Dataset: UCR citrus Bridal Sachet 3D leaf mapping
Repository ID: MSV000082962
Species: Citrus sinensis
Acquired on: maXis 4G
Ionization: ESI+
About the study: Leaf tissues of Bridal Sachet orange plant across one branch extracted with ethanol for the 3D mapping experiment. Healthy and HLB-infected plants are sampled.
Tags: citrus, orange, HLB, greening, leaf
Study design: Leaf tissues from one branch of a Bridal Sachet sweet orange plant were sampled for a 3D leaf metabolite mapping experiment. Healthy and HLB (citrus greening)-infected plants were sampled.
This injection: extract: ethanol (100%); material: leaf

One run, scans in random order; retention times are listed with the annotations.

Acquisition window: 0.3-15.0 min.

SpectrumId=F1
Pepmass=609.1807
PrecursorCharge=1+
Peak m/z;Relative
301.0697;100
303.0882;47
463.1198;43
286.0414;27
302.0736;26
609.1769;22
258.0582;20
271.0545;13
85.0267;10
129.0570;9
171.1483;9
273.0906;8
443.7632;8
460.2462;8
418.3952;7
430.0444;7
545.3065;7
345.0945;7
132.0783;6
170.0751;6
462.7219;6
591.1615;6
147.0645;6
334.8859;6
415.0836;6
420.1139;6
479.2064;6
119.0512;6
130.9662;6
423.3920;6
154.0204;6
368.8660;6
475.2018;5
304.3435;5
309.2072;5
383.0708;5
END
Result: The ion is C28H33O15+. Likely class: Flavonoids. Estimated probability 1.00. It comes off at 2.9 min.
Assigned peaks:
85.0267 = C4H5O2+
147.0645 = C6H11O4+
273.0906 = C19H13O2+
301.0697 = C16H13O6+
303.0882 = C9H19O11+
345.0945 = C18H17O7+
415.0836 = C17H19O12+
463.1198 = C22H23O11+
609.1769 = C28H33O15+ (precursor)
Ranked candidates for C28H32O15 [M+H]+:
Diosmin, COc1ccc(-c2cc(=O)c3c(O)cc(OC4OC(COC5OC(C)C(O)C(O)C5O)C(O)C(O)C4O)cc3o2)cc1O 0.04
Cc1cc(-c2oc3cc(O)cc(O)c3c(=O)c2OC2OC(CO)C(O)C(O)C2OC2OC(C)C(O)C(O)C2O)ccc1O 0.04
Kaempferol 4'-methyl ether 3-neohesperidoside, COc1ccc(-c2oc3cc(O)cc(O)c3c(=O)c2OC2OC(CO)C(O)C(O)C2OC2OC(C)C(O)C(O)C2O)cc1 0.03
Cc1cc(O)c2c(=O)c(OC3OC(COC4OC(C)C(O)C(O)C4O)C(O)C(O)C3O)c(-c3ccc(O)c(O)c3)oc2c1 0.03
not listed 0.86

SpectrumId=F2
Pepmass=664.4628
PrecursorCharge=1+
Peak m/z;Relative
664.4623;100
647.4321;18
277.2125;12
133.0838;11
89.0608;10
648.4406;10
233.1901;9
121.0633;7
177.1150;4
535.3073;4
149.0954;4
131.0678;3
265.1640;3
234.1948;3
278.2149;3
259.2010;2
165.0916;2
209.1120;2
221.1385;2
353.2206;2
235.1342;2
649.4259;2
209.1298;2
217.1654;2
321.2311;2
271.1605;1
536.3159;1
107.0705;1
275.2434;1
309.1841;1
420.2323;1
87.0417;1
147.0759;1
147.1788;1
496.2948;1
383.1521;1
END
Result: The ion is C34H66NO11+. Estimated probability 0.99. It comes off at 8.1 min.
Assigned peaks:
89.0608 = C4H9O2+
107.0705 = C4H11O3+
121.0633 = C8H9O+
149.0954 = C10H13O+
165.0916 = C10H13O2+
209.1298 = C16H17+
221.1385 = C10H21O5+
265.1640 = C12H25O6+
277.2125 = C18H29O2+
309.1841 = C21H25O2+
383.1521 = C15H27O11+
535.3073 = C26H47O11+
647.4321 = C34H63O11+
664.4623 = C34H66NO11+ (precursor)

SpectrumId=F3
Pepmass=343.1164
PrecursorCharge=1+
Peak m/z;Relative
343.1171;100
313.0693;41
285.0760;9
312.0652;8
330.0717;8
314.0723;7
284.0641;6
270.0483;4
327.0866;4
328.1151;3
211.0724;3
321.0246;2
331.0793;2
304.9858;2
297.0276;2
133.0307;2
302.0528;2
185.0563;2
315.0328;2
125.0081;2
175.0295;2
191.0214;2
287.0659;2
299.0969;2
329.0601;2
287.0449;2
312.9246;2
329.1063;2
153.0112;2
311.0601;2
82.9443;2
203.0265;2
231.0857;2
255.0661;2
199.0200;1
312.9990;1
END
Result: Ion C19H19O6+, likely [M+H]+ of C19H18O6; structure open. Estimated probability 0.92. It comes off at 4.9 min.
Assigned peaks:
125.0081 = C2H5O6+
285.0760 = C16H13O5+
313.0693 = C17H13O6+
327.0866 = C18H15O6+
343.1171 = C19H19O6+ (precursor)
Ranked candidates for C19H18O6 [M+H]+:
6-Demethoxytangeretin, COc1ccc(-c2cc(=O)c3c(OC)cc(OC)c(OC)c3o2)cc1 0.14
not listed 0.86

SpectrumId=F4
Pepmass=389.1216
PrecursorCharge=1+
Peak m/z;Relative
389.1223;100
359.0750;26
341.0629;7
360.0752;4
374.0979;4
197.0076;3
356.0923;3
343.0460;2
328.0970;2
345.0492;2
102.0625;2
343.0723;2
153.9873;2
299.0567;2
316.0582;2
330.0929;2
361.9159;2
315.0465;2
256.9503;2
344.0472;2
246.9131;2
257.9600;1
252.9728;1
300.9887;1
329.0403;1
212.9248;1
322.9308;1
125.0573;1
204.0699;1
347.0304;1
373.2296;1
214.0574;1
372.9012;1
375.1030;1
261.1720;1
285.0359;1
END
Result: Ion C20H21O8+, likely [M+H]+ of C20H20O8; structure open. Estimated probability 0.96. It comes off at 6.0 min.
Assigned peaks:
197.0076 = C8H5O6+
285.0359 = C15H9O6+
299.0567 = C16H11O6+
315.0465 = C16H11O7+
341.0629 = C18H13O7+
359.0750 = C18H15O8+
389.1223 = C20H21O8+ (precursor)
Ranked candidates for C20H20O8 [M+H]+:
5-Demethylnobiletin, COc1ccc(-c2cc(=O)c3c(O)c(OC)c(OC)c(OC)c3o2)cc1OC 0.13
UNII-8YB4C23QVN, COc1ccc(-c2cc(=O)c3c(OC)c(OC)c(O)c(OC)c3o2)cc1OC 0.09
4'-hydroxy-3',5,6,7,8-pentamethoxyflavone, COc1cc(-c2cc(=O)c3c(OC)c(OC)c(OC)c(OC)c3o2)ccc1O 0.04
not listed 0.74

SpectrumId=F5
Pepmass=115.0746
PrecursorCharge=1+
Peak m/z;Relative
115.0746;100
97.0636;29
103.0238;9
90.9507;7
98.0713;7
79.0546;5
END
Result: Ion C6H11O2+, likely [M+H]+ of C6H10O2; structure open. Estimated probability 0.71. It comes off at 1.1 min.
Assigned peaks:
79.0546 = C6H7+
97.0636 = C6H9O+
115.0746 = C6H11O2+ (precursor)
Ranked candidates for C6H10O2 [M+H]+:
Caprolactone, O=C1CCCCCO1 0.08
Gamma-Caprolactone, CCC1CCC(=O)O1 0.05
not listed 0.87

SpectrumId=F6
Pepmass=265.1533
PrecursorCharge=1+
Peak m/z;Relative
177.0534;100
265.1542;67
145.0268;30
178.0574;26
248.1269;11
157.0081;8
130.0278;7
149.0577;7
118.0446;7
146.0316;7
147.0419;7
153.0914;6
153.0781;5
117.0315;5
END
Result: Putatively Feruloylputrescine (C14H20N2O3, [M+H]+): COc1cc(C=CC(=O)NCCCCN)ccc1O Regioisomers cannot be ruled out by MS2. It comes off at 1.5 min.
Assigned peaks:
117.0315 = C8H5O+
145.0268 = C9H5O2+
149.0577 = C9H9O2+
177.0534 = C10H9O3+ feruloyl acylium
248.1269 = C14H18NO3+
265.1542 = C14H21N2O3+ (precursor)

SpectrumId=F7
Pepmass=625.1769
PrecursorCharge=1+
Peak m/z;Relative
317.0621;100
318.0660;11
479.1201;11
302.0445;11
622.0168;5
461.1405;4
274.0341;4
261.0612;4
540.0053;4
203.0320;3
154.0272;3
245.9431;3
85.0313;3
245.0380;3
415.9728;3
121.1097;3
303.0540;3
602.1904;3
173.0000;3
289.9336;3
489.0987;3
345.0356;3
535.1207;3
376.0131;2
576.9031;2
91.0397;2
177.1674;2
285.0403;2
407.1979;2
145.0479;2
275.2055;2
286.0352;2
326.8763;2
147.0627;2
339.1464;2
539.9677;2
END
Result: Tentative: isorhamnetin-3-O-rutinoside (C28H32O16, [M+H]+), COc1cc(-c2oc3cc(O)cc(O)c3c(=O)c2OC2OC(COC3OC(C)C(O)C(O)C3O)C(O)C(O)C2O)ccc1O, or a close isomer. Could also be Isorhamnetin 3-O-neohesperidoside (COc1cc(-c2oc3cc(O)cc(O)c3c(=O)c2OC2OC(CO)C(O)C(O)C2OC2OC(C)C(O)C(O)C2O)ccc1O). It comes off at 2.7 min.
Assigned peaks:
285.0403 = C15H9O6+
317.0621 = C16H13O7+
479.1201 = C22H23O12+

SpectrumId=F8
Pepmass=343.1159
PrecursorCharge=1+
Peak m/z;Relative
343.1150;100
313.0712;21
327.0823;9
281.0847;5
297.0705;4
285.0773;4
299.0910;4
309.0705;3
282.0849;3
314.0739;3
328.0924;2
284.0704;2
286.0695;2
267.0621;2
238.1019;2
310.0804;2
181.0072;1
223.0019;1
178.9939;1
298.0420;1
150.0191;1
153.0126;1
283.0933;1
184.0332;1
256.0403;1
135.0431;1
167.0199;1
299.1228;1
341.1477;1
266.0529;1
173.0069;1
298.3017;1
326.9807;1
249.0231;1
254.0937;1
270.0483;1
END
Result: Scutellarein tetramethyl ether, COc1ccc(-c2cc(=O)c3c(OC)c(OC)c(OC)cc3o2)cc1 or a close isomer (C19H18O6, [M+H]+). Estimated probability 0.95. It comes off at 5.3 min.
Assigned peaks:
135.0431 = C8H7O2+
173.0069 = C6H5O6+
267.0621 = C16H11O4+
283.0933 = C17H15O4+
285.0773 = C16H13O5+
299.0910 = C17H15O5+
313.0712 = C17H13O6+
327.0823 = C18H15O6+
343.1150 = C19H19O6+ (precursor)
Ranked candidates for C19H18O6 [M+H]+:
Scutellarein tetramethyl ether, COc1ccc(-c2cc(=O)c3c(OC)c(OC)c(OC)cc3o2)cc1 0.38
2-(4-hydroxy-3-methylphenyl)-5,6,7-trimethoxychromen-4-one, COc1cc2oc(-c3ccc(O)c(C)c3)cc(=O)c2c(OC)c1OC 0.03
not listed 0.59

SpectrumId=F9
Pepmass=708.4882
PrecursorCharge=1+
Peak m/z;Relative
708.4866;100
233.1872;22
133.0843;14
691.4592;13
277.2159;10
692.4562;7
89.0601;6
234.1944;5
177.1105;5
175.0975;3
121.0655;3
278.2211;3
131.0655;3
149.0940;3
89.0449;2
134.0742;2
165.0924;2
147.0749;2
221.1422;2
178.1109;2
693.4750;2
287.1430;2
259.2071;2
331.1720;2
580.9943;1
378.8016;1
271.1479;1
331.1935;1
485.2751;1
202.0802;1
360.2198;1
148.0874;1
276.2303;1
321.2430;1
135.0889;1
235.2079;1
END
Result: The ion is C36H70NO12+. Estimated probability 0.98. It comes off at 8.0 min.
Assigned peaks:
89.0601 = C4H9O2+
121.0655 = C8H9O+
133.0843 = C6H13O3+
149.0940 = C10H13O+
175.0975 = C8H15O4+
259.2071 = C18H27O+
271.1479 = C21H19+
276.2303 = C18H30NO+
277.2159 = C18H29O2+
287.1430 = C21H19O+
321.2430 = C20H33O3+
331.1720 = C16H27O7+
691.4592 = C36H67O12+
692.4562 = C35H66NO12+
708.4866 = C36H70NO12+ (precursor)

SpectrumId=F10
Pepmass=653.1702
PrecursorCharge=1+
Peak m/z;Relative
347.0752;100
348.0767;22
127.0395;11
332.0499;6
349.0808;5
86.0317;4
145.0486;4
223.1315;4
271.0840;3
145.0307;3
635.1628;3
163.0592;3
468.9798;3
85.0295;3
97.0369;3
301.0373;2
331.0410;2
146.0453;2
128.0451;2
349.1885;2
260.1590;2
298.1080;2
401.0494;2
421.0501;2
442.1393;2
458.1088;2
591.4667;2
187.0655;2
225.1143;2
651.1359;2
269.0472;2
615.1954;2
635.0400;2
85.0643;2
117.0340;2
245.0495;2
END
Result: Ion C29H33O17+, likely [M+H]+ of C29H32O17; structure open. Estimated probability 0.95. It comes off at 3.0 min.
Assigned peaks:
127.0395 = C6H7O3+
145.0486 = C6H9O4+
347.0752 = C17H15O8+
Ranked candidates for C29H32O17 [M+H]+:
COc1cc(-c2oc3c(OC)c(O)cc(O)c3c(=O)c2OC2OC(COC(=O)CC(C)(O)CC(=O)O)C(O)C(O)C2O)ccc1O 0.29
COc1cc(-c2oc3cc(O)c(OC)c(O)c3c(=O)c2OC2OC(COC(=O)CC(C)(O)CC(=O)O)C(O)C(O)C2O)ccc1O (in silico) 0.07
not listed 0.64

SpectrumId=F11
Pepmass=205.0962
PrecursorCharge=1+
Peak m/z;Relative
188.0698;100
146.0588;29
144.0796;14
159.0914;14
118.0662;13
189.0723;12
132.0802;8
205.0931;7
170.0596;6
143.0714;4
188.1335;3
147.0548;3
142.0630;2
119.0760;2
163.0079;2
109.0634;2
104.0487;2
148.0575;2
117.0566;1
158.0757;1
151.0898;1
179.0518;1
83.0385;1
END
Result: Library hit: Tryptophan; C11H12N2O2; [M+H]+; OC(=O)C(N)Cc1c[nH]c2ccccc12. The isomer O=C(O)CNCc1c[nH]c2ccccc12 fits about as well. It comes off at 1.3 min.
Assigned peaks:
118.0662 = C8H8N+
132.0802 = C9H10N+
142.0630 = C10H8N+
144.0796 = C10H10N+
146.0588 = C9H8NO+
159.0914 = C10H11N2+
170.0596 = C11H8NO+
188.0698 = C11H10NO2+

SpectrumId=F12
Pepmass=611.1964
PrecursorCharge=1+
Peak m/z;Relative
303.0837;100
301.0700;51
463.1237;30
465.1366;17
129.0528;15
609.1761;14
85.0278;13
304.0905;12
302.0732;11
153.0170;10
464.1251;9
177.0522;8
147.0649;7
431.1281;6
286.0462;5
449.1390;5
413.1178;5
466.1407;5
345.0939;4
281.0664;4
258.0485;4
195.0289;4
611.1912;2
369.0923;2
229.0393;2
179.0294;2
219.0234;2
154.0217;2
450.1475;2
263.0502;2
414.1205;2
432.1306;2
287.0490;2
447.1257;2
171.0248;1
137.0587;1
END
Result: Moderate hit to Hesperidin, COc1ccc(C2CC(=O)c3c(O)cc(OC4OC(COC5OC(C)C(O)C(O)C5O)C(O)C(O)C4O)cc3O2)cc1O; C28H34O15 as [M+H]+. The formula is firmer than the structure. The spectrum does not separate it from Neohesperidin (COc1ccc(C2CC(=O)c3c(O)cc(OC4OC(CO)C(O)C(O)C4OC4OC(C)C(O)C(O)C4O)cc3O2)cc1O). It comes off at 2.8 min.
Assigned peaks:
85.0278 = C4H5O2+
129.0528 = C6H9O3+
147.0649 = C6H11O4+
153.0170 = C7H5O4+
177.0522 = C10H9O3+
195.0289 = C9H7O5+
281.0664 = C13H13O7+
301.0700 = C16H13O6+
303.0837 = C16H15O6+
345.0939 = C18H17O7+
369.0923 = C20H17O7+
413.1178 = C22H21O8+
447.1257 = C22H23O10+
449.1390 = C22H25O10+
465.1366 = C22H25O11+
611.1912 = C28H35O15+ (precursor)

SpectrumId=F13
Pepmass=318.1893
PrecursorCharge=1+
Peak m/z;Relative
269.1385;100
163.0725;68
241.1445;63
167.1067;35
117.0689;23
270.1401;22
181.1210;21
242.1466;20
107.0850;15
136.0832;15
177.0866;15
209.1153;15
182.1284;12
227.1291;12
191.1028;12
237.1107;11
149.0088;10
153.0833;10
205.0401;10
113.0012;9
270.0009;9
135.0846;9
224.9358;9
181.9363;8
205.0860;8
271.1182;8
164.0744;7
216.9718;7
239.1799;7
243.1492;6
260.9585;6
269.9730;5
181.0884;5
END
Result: Ion C15H28NO6+, likely [M+NH4]+ of C15H24O6; structure open. Estimated probability 0.91. It comes off at 5.7 min.
Assigned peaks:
107.0850 = C8H11+
117.0689 = C9H9+
149.0088 = C4H5O6+
167.1067 = C10H15O2+
181.1210 = C11H17O2+
205.0860 = C12H13O3+
209.1153 = C12H17O3+
237.1107 = C13H17O4+
241.1445 = C13H21O4+
269.1385 = C14H21O5+

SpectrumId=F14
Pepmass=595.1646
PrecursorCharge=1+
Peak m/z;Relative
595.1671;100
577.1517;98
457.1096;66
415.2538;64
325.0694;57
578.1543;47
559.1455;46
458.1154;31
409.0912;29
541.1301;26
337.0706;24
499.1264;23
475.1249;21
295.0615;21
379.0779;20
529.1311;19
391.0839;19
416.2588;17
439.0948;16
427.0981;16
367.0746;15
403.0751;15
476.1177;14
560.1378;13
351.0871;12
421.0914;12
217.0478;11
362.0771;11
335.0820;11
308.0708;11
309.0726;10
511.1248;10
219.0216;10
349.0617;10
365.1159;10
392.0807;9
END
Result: The ion is C27H31O15+. Estimated probability 1.00. It comes off at 1.8 min.
Assigned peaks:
217.0478 = C12H9O4+
295.0615 = C17H11O5+
309.0726 = C18H13O5+
325.0694 = C18H13O6+
335.0820 = C9H19O13+
337.0706 = C19H13O6+
349.0617 = C9H17O14+
351.0871 = C20H15O6+
365.1159 = C25H17O3+
391.0839 = C15H19O12+
427.0981 = C22H19O9+
457.1096 = C23H21O10+
475.1249 = C23H23O11+
499.1264 = C25H23O11+
511.1248 = C26H23O11+
529.1311 = C26H25O12+
541.1301 = C27H25O12+
559.1455 = C27H27O13+
577.1517 = C27H29O14+
595.1671 = C27H31O15+ (precursor)

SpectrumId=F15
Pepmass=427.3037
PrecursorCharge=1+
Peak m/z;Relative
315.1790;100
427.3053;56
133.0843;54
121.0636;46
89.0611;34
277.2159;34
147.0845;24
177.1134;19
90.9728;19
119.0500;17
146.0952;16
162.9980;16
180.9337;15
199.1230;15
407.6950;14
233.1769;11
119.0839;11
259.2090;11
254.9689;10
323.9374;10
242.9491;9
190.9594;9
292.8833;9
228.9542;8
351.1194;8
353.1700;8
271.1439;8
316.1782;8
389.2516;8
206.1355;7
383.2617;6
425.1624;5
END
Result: The ion is C24H43O6+. Another ion of the same compound would help confirm this. Estimated probability 0.90. It comes off at 7.8 min.
Assigned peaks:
119.0500 = C8H7O+
119.0839 = C9H11+
121.0636 = C8H9O+
277.2159 = C18H29O2+
315.1790 = C16H27O6+
427.3053 = C24H43O6+ (precursor)
